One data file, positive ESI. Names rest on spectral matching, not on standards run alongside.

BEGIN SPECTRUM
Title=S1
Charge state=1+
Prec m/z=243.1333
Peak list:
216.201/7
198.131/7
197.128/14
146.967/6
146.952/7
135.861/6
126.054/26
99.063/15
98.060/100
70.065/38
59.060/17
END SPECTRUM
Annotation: Ion C11H19N2O4+, likely [M+H]+ of C11H18N2O4; structure open. Likely class: Carboxylic acids and derivatives. RT = 2.7 min CE 35.
Structure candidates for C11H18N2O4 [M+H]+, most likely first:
  CC(C)C(NC(=O)CN1CCCC1=O)C(=O)O (0.08)
  CC(C)C(NC(=O)C1CCCN1C=O)C(=O)O (in silico) (0.05)
  something else (0.87)
Peaks:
  197.128 C10H17N2O2+ loss of CH2O2
  126.054 C6H8NO2+ loss of C5H11NO2
  98.060 C5H8NO+ loss of C6H11NO3
  70.065 C4H8N+ loss of C7H11NO4
  59.060 C2H7N2+ loss of C9H12O4

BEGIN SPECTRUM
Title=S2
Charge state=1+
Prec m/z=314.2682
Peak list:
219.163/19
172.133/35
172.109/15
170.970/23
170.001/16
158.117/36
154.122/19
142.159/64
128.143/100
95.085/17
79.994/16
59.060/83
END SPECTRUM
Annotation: Composition C18H36NO3+; not identified further. RT = 2.7 min CE 35.
Peaks:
  172.133 C9H18NO2+ loss of C9H18O
  158.117 C8H16NO2+ loss of C10H20O
  154.122 C9H16NO+ loss of C9H20O2
  142.159 C9H20N+ loss of C9H16O3
  128.143 C8H18N+ loss of C10H18O3
  95.085 C7H11+

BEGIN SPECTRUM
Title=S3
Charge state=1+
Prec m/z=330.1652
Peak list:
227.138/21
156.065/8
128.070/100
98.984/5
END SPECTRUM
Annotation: Ion C14H24N3O6+, likely [M+H]+ of C14H23N3O6; structure open. RT = 2.8 min CE 35.
Peaks:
  227.138 C11H19N2O3+ loss of C3H5NO3
  156.065 C7H10NO3+ loss of C7H14N2O3
  128.070 C6H10NO2+

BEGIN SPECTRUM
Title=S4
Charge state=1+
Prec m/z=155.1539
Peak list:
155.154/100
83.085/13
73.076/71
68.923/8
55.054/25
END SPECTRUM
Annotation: Composition C9H19N2+; not identified further. Likely class: Organonitrogen compounds. RT = 2.8 min CE 35.
Peaks:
  155.154 precursor
  83.085 C6H11+ loss of C3H8N2
  73.076 C3H9N2+ loss of C6H10
  55.054 C4H7+ loss of C5H12N2

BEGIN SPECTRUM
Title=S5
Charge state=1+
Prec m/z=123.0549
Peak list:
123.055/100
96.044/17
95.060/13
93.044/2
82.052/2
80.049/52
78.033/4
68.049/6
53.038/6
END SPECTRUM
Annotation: Putatively Nicotinamide (C6H6N2O, [M+H]+): NC(=O)c1cccnc1 Isomers are not excluded. Class: Organoheterocyclic compounds > Pyridines and derivatives. RT = 2.8 min CE 35.
Peaks:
  123.055 precursor
  96.044 C5H6NO+ loss of HCN
  80.049 C5H6N+ loss of HNCO
  78.033 C5H4N+ loss of CH3NO
  68.049 C4H6N+ loss of C2HNO
  53.038 C4H5+ loss of C2H2N2O

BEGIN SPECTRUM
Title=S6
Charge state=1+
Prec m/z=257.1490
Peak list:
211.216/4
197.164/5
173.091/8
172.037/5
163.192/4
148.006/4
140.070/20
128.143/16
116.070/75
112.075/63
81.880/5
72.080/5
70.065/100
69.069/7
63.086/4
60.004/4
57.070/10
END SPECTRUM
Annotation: Ion C12H21N2O4+, likely [M+H]+ of C12H20N2O4; structure open. Likely class: Carboxylic acids and derivatives. RT = 2.8 min CE 35.
Structure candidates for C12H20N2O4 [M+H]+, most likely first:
  CC(C)CC(=O)NCC(=O)N1CCCC1C(=O)O (in silico) (0.07)
  CCCCC(=O)NCC(=O)N1CCCC1C(=O)O (in silico) (0.03)
  something else (0.90)
Peaks:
  173.091 C7H13N2O3+ loss of C5H8O
  140.070 C7H10NO2+ loss of C5H11NO2
  128.143 C8H18N+ loss of C4H3NO4
  116.070 C5H10NO2+ loss of C7H11NO2
  112.075 C6H10NO+ loss of C6H11NO3
  72.080 C4H10N+ loss of C8H11NO4
  70.065 C4H8N+ loss of C8H13NO4
  69.069 C5H9+ loss of C7H12N2O4
  57.070 C4H9+

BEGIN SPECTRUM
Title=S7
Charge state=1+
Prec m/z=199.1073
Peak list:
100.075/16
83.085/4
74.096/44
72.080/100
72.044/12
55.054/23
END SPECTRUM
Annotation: Composition C9H15N2O3+; not identified further. RT = 2.8 min CE 35.
Peaks:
  100.075 C5H10NO+ loss of C4H5NO2
  74.096 C4H12N+ loss of C5H3NO3
  72.080 C4H10N+ loss of C5H5NO3
  72.044 C3H6NO+ loss of C6H9NO2
  55.054 C4H7+ loss of C5H8N2O3

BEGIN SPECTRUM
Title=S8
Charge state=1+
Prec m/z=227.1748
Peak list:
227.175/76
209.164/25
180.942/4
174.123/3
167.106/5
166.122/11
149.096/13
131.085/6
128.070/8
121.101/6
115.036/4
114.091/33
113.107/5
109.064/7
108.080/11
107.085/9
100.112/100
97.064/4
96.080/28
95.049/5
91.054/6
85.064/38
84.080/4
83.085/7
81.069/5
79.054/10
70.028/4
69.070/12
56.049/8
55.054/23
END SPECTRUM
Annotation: Composition C12H23N2O2+; not identified further. RT = 2.8 min CE 35.
Peaks:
  227.175 precursor
  209.164 C12H21N2O+ loss of H2O
  167.106 C10H15O2+ loss of C2H8N2
  166.122 C10H16NO+ loss of C2H7NO
  149.096 C10H13O+ loss of C2H10N2O
  131.085 C10H11+ loss of C2H12N2O2
  128.070 C6H10NO2+ loss of C6H13N
  121.101 C9H13+ loss of C3H10N2O2
  114.091 C6H12NO+ loss of C6H11NO
  113.107 C6H13N2+ loss of C6H10O2
  109.064 C7H9O+ loss of C5H14N2O
  108.080 C7H10N+ loss of C5H13NO2
  107.085 C8H11+ loss of C4H12N2O2
  100.112 C6H14N+ loss of C6H9NO2
  97.064 C6H9O+ loss of C6H14N2O
  96.080 C6H10N+ loss of C6H13NO2
  95.049 C6H7O+ loss of C6H16N2O
  91.054 C7H7+ loss of C5H16N2O2
  85.064 C5H9O+ loss of C7H14N2O
  84.080 C5H10N+ loss of C7H13NO2
  83.085 C6H11+ loss of C6H12N2O2
  81.069 C6H9+ loss of C6H14N2O2
  79.054 C6H7+ loss of C6H16N2O2
  69.070 C5H9+ loss of C7H14N2O2
  56.049 C3H6N+ loss of C9H17NO2
  55.054 C4H7+ loss of C8H16N2O2

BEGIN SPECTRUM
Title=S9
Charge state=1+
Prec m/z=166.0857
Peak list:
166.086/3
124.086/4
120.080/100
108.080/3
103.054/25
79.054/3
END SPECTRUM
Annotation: Phenylalanine, C9H11NO2, [M+H]+, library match (level 2). SMILES NC(Cc1ccccc1)C(=O)O. (Organic acids and derivatives > Carboxylic acids and derivatives). RT = 2.8 min CE 35.
Peaks:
  166.086 precursor
  120.080 C8H10N+ phenylalanine immonium
  103.054 C8H7+ loss of CH5NO2
  79.054 C6H7+ loss of C3H5NO2

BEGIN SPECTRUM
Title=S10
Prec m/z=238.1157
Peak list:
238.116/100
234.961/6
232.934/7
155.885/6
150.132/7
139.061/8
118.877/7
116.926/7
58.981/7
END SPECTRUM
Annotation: Unassigned. RT = 2.8 min CE 35.

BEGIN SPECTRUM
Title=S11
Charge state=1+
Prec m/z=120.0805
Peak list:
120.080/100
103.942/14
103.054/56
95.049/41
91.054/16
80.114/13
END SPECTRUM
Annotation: Composition C8H10N+; not identified further. Possibly formed in the source. RT = 2.8 min CE 35.
Peaks:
  120.080 precursor
  103.054 C8H7+ loss of NH3
  91.054 C7H7+ loss of CH3N

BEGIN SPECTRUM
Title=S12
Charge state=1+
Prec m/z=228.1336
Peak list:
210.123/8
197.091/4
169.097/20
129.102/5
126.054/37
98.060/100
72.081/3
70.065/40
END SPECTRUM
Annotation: Ion C10H18N3O3+, likely [M+H]+ of C10H17N3O3; structure open. Likely class: Carboxylic acids and derivatives. RT = 2.8 min CE 35.
Structure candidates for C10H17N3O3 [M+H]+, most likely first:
  CNC(=O)C(C)NC(=O)C1CCCN1C=O (in silico) (0.20)
  something else (0.80)
Peaks:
  210.123 C10H16N3O2+ loss of H2O
  197.091 C9H13N2O3+ loss of CH5N
  169.097 C8H13N2O2+ loss of C2H5NO
  129.102 C6H13N2O+ loss of C4H5NO2
  126.054 C6H8NO2+ loss of C4H10N2O
  98.060 C5H8NO+ loss of C5H10N2O2
  70.065 C4H8N+ loss of C6H10N2O3

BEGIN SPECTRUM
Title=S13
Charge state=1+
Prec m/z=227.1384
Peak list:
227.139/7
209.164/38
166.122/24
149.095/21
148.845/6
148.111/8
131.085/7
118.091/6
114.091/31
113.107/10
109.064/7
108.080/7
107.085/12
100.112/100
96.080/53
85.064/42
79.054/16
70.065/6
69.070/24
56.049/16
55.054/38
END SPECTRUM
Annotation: Ion C11H19N2O3+, likely [M+H]+ of C11H18N2O3; structure open. RT = 2.8 min CE 35.
Peaks:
  227.139 precursor
  166.122 C10H16NO+ loss of CH3NO2
  149.095 C10H13O+ loss of CH6N2O2
  148.111 C10H14N+ loss of CH5NO3
  131.085 C10H11+ loss of CH8N2O3
  114.091 C6H12NO+ loss of C5H7NO2
  113.107 C6H13N2+ loss of C5H6O3
  109.064 C7H9O+ loss of C4H10N2O2
  108.080 C7H10N+ loss of C4H9NO3
  107.085 C8H11+ loss of C3H8N2O3
  100.112 C6H14N+ loss of C5H5NO3
  96.080 C6H10N+ loss of C5H9NO3
  85.064 C5H9O+ loss of C6H10N2O2
  79.054 C6H7+ loss of C5H12N2O3
  70.065 C4H8N+ loss of C7H11NO3
  69.070 C5H9+ loss of C6H10N2O3
  56.049 C3H6N+ loss of C8H13NO3
  55.054 C4H7+ loss of C7H12N2O3

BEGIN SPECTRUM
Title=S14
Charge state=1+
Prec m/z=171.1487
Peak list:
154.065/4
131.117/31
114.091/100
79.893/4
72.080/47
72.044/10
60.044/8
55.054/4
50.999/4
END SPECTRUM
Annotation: Ion C9H19N2O+, likely [M+H]+ of C9H18N2O; structure open. RT = 2.8 min CE 35.
Peaks:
  131.117 C6H15N2O+ loss of C3H4
  114.091 C6H12NO+ loss of C3H7N
  72.080 C4H10N+ loss of C5H9NO
  72.044 C3H6NO+ loss of C6H13N
  60.044 C2H6NO+ loss of C7H13N
  55.054 C4H7+ loss of C5H12N2O

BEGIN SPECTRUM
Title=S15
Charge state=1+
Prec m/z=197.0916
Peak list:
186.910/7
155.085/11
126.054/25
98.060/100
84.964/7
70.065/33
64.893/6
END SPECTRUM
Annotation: Composition C9H13N2O3+; not identified further. RT = 2.8 min CE 35.
Structure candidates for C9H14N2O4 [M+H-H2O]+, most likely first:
  2-[[2-(2-oxopyrrolidin-1-yl)acetyl]amino]propanoic acid, CC(NC(=O)CN1CCCC1=O)C(=O)O (0.23)
  something else (0.77)
Peaks:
  126.054 C6H8NO2+ loss of C3H5NO
  98.060 C5H8NO+ loss of C4H5NO2
  70.065 C4H8N+ loss of C5H5NO3

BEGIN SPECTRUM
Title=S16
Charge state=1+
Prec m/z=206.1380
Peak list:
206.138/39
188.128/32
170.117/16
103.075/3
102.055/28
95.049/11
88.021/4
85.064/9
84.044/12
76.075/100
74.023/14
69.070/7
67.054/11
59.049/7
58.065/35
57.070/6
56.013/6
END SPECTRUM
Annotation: [M+H]+, C9H19NO4, CC(C)(CO)C(O)C(=O)NCCCO, Dexpanthenol [level 2] Regioisomers cannot be ruled out by MS2. Compound class: Lipids and lipid-like molecules / Fatty Acyls. RT = 2.9 min CE 35.
Peaks:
  206.138 precursor
  188.128 C9H18NO3+ loss of H2O
  170.117 C9H16NO2+ loss of 2 H2O
  103.075 C5H11O2+ loss of C4H9NO2
  102.055 C4H8NO2+ loss of C5H12O2
  95.049 C6H7O+ loss of C3H13NO3
  85.064 C5H9O+ loss of C4H11NO3
  84.044 C4H6NO+ loss of C5H14O3
  76.075 C3H10NO+ loss of C6H10O3
  74.023 C2H4NO2+ loss of C7H16O2
  69.070 C5H9+ loss of C4H11NO4
  67.054 C5H7+ loss of C4H13NO4
  59.049 C3H7O+ loss of C6H13NO3
  58.065 C3H8N+ loss of C6H12O4
  57.070 C4H9+ loss of C5H11NO4
  56.013 C2H2NO+ loss of C7H18O3

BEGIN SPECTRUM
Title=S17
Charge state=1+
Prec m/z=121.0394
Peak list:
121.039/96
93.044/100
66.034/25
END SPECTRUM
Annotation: Composition C6H5N2O+; not identified further. RT = 2.9 min CE 35.
Structure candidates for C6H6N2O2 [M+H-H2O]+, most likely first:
  Urocanic acid, O=C(O)C=Cc1cnc[nH]1 (0.30)
  something else (0.70)
Peaks:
  121.039 precursor
  93.044 C5H5N2+ loss of CO
  66.034 C4H4N+ loss of C2HNO

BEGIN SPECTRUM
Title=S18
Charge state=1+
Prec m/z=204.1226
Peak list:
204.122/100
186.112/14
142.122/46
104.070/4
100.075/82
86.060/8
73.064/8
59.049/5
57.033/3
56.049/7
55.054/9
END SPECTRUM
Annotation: Composition C9H18NO4+; not identified further. RT = 2.9 min CE 35.
Peaks:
  204.122 precursor
  186.112 C9H16NO3+ loss of H2O
  142.122 C8H16NO+ loss of CH2O3
  104.070 C4H10NO2+ loss of C5H8O2
  100.075 C5H10NO+ loss of C4H8O3
  86.060 C4H8NO+ loss of C5H10O3
  73.064 C4H9O+ loss of C5H9NO3
  59.049 C3H7O+ loss of C6H11NO3
  56.049 C3H6N+ loss of C6H12O4
  55.054 C4H7+ loss of C5H11NO4

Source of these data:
Species: Homo sapiens
Mass spectrometer: Obitrap ID-X Tribrid
Study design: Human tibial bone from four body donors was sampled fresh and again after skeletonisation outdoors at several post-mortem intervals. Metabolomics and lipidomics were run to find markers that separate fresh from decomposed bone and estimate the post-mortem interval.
Run details: decomposition stage: Fresh; method: HILIC, positive ESI, metabolomics; time: 2-10 days (fresh, pre-placement); clinical group: deceased body donor; material: tibial bone
Study: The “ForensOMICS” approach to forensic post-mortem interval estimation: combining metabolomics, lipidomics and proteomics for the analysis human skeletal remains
